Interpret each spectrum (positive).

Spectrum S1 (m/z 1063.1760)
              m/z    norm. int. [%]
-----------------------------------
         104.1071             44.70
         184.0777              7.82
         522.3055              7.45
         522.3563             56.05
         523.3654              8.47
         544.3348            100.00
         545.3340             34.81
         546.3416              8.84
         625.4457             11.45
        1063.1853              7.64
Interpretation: Unknown. It comes off at 6.8 min.

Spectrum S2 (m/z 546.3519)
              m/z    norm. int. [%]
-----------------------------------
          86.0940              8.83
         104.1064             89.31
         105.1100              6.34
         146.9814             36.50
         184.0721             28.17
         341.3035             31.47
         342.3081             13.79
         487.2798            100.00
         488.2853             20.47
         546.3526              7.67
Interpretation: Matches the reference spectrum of LPC 18:0: C26H54NO7P, ion [M+Na]+. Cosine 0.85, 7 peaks. It comes off at 7.4 min.
Peaks:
  104.1064 C5H14NO+
  146.9814 C2H5NaO4P+
  341.3035 C21H41O3+
  487.2798 C23H45NaO7P+ (C3H9N lost)
  546.3526 C26H54NNaO7P+ precursor

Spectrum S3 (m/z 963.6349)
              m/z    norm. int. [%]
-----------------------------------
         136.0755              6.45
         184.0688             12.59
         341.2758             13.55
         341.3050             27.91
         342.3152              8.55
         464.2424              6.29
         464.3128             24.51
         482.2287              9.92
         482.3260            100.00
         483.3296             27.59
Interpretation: The ion is C46H97N2O14P2+. It comes off at 7.2 min.
Peaks:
  136.0755 C8H10NO+
  341.3050 C21H41O3+
  342.3152 C24H40N+
  464.2424 C28H34NO5+
  482.3260 C30H44NO4+

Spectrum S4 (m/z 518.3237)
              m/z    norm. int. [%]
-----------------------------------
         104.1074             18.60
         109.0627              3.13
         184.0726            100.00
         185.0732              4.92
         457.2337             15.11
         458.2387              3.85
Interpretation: Level 3: LPC 18:3 | C26H48NO7P | [M+H]+. It comes off at 6.3 min.
Peaks:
  104.1074 C5H14NO+

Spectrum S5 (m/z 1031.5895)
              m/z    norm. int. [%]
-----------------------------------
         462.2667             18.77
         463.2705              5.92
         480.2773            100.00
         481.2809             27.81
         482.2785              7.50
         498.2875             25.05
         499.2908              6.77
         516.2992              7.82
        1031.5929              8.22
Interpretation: The ion is C52H91N2O14S2+. Class: Steroids and steroid derivatives. It comes off at 4.3 min.
Peaks:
  482.2785 C22H44NO8S+
  1031.5929 C52H91N2O14S2+ precursor

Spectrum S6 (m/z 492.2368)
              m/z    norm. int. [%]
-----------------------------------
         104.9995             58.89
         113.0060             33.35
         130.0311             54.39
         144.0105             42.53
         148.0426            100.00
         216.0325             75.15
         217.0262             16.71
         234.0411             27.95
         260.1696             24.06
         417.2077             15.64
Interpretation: Likely formula C21H37N3O8S ([M+H]+, ion C21H38N3O8S+). Class: Carboxylic acids and derivatives. It comes off at 4.9 min.
Peaks:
  104.9995 C3H5O2S+
  113.0060 C5H5OS+
  130.0311 C5H8NOS+
  144.0105 C5H6NO2S+
  148.0426 C5H10NO2S+
  216.0325 C8H10NO4S+
  417.2077 C18H31N3O8+•
Structure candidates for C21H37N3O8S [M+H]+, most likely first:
  CCCCCCCCOC(=O)CCSCC(NC(=O)CCC(N)C(=O)O)C(=O)NCC(=O)O (in silico), p=0.11
  CCCCC(CC)COC(=O)CCSCC(NC(=O)CCC(N)C(=O)O)C(=O)NCC(=O)O (in silico), p=0.06
  not listed, p=0.83

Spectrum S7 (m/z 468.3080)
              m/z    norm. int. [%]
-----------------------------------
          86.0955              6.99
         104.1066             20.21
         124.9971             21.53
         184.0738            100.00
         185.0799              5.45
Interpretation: Level 3: LPC 14:0 | C22H46NO7P | [M+H]+. It comes off at 6.1 min.
Peaks:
  86.0955 C5H12N+
  104.1066 C5H14NO+

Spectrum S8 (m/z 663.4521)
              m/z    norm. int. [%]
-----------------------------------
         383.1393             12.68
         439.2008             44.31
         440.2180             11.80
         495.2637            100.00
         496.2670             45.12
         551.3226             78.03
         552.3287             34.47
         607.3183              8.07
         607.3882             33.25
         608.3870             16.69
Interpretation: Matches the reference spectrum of Tris(2,4-di-tert-butylphenyl)phosphate. Formula C42H63O4P, ion [M+H]+, structure CC(C)(C)c1ccc(OP(=O)(Oc2ccc(C(C)(C)C)cc2C(C)(C)C)Oc2ccc(C(C)(C)C)cc2C(C)(C)C)c(C(C)(C)C)c1. It comes off at 11.8 min.
Peaks:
  383.1393 C22H24O4P+
  439.2008 C26H32O4P+
  495.2637 C30H40O4P+
  607.3882 C38H56O4P+ (C4H8 lost)

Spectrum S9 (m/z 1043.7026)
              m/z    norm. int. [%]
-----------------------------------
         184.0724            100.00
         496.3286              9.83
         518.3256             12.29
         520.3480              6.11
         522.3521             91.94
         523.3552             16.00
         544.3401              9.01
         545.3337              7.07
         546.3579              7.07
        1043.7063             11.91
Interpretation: The ion is C52H105N2O14P2+. Class: Glycerophospholipids. It comes off at 6.8 min.
Peaks:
  518.3256 C33H44NO4+
  1043.7063 C52H105N2O14P2+ precursor

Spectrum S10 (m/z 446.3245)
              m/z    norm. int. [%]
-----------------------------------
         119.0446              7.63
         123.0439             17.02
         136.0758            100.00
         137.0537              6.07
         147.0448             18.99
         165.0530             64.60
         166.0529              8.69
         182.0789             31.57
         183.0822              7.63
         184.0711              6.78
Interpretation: FA 18:1 amide of tyrosine, C27H43NO4, [M+H]+ (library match). The chain is known only by its carbons and double bonds. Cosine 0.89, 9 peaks. It comes off at 7.9 min.
Peaks:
  123.0439 C7H7O2+
  136.0758 C8H10NO+

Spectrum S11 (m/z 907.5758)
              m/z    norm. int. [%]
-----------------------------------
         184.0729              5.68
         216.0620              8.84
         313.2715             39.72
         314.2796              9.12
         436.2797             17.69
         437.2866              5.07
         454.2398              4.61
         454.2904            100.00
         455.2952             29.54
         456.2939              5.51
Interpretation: The ion is C42H89N2O14P2+. It comes off at 6.6 min.
Peaks:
  216.0620 C5H15NO6P+
  313.2715 C19H37O3+
  436.2797 C21H43NO6P+
  454.2904 C21H45NO7P+

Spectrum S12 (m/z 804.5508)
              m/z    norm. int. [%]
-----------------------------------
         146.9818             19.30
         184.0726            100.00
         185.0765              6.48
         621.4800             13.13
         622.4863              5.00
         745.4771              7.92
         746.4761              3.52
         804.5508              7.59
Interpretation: [M+H]+ of PC 38:7, C46H78NO8P. It comes off at 8.8 min.
Peaks:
  745.4771 C43H70O8P+ (C3H9N lost)
  804.5508 C46H79NO8P+ precursor

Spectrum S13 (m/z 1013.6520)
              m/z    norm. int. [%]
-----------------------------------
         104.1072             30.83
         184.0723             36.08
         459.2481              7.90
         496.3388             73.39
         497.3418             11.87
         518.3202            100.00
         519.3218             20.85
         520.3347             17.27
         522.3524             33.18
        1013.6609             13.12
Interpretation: The ion is C48H100N2NaO14P2+. It comes off at 6.7 min.
Peaks:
  104.1072 C5H14NO+
  518.3202 C24H50NNaO7P+
  1013.6609 C48H100N2NaO14P2+ precursor

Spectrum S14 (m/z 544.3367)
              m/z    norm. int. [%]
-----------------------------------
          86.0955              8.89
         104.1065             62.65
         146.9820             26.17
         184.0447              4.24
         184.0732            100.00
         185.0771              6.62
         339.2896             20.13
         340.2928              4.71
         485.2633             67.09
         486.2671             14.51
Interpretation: The ion is C26H52NNaO7P+. It comes off at 6.9 min.
Peaks:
  86.0955 C5H12N+
  104.1065 C5H14NO+
  146.9820 C2H5NaO4P+
  339.2896 C21H39O3+
  485.2633 C23H43NaO7P+ (C3H9N lost)

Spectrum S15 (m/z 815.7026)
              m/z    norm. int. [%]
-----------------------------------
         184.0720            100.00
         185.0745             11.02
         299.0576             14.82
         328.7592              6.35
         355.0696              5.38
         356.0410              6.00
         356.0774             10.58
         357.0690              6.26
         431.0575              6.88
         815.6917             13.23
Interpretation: [M+H]+ of SM 42:1;O2, C47H95N2O6P (rule-based lipid annotation). It comes off at 10.7 min.

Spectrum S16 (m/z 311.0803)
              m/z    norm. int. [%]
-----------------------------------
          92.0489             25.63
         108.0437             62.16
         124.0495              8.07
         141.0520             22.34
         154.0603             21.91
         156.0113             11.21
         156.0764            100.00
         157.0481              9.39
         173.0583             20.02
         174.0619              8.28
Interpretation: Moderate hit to Sulfadimethoxine, n1c(OC)cc(NS(=O)(=O)c2ccc(N)cc2)nc1OC; C12H14N4O4S as [M+H]+. The formula is firmer than the structure. Could also be Sulfadoxine (COc1ncnc(NS(=O)(=O)c2ccc(N)cc2)c1OC). It comes off at 4.3 min.
Peaks:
  92.0489 C6H6N+
  108.0437 C6H6NO+
  124.0495 C5H6N3O+
  141.0520 C5H7N3O2+•
  154.0603 C6H8N3O2+
  156.0113 C6H6NO2S+
  156.0764 C6H10N3O2+

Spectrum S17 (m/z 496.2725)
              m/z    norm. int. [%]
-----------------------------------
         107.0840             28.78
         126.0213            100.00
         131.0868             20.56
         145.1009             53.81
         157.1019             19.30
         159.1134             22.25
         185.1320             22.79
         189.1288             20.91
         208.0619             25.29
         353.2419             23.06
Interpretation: The ion is C26H42NO6S+. It comes off at 4.5 min.
Peaks:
  126.0213 C2H8NO3S+
  145.1009 C11H13+
  185.1320 C14H17+

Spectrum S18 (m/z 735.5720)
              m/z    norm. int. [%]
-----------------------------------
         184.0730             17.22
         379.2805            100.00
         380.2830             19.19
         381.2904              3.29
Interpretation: The ion is C42H80NaO8+. It comes off at 8.2 min.
Peaks:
  379.2805 C21H40NaO4+

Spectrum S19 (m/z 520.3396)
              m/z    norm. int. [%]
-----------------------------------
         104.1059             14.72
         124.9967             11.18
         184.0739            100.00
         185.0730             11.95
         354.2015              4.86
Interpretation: lysophosphatidylcholine; LPC 18:2; C26H50NO7P; [M+H]+. It comes off at 7.6 min.
Peaks:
  104.1059 C5H14NO+
  354.2015 C15H33NO6P+

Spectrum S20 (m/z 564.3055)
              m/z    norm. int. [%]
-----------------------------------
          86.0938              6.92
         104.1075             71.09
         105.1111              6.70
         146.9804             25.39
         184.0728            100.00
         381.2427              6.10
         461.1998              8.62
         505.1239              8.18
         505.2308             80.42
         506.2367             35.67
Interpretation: The ion is C28H48NNaO7P+. It comes off at 6.2 min.
Peaks:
  104.1075 C5H14NO+
  146.9804 C2H5NaO4P+
  381.2427 C25H33O3+
  505.2308 C25H39NaO7P+ (C3H9N lost)

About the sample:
Species: Mus musculus
Mass spectrometer: maXis
This injection: material: liver; treatment: antibiotics and bile acid gavage
Study: Antibiotic Mice Liver data
Keywords: Antibiotics, Gavage, Bile acids
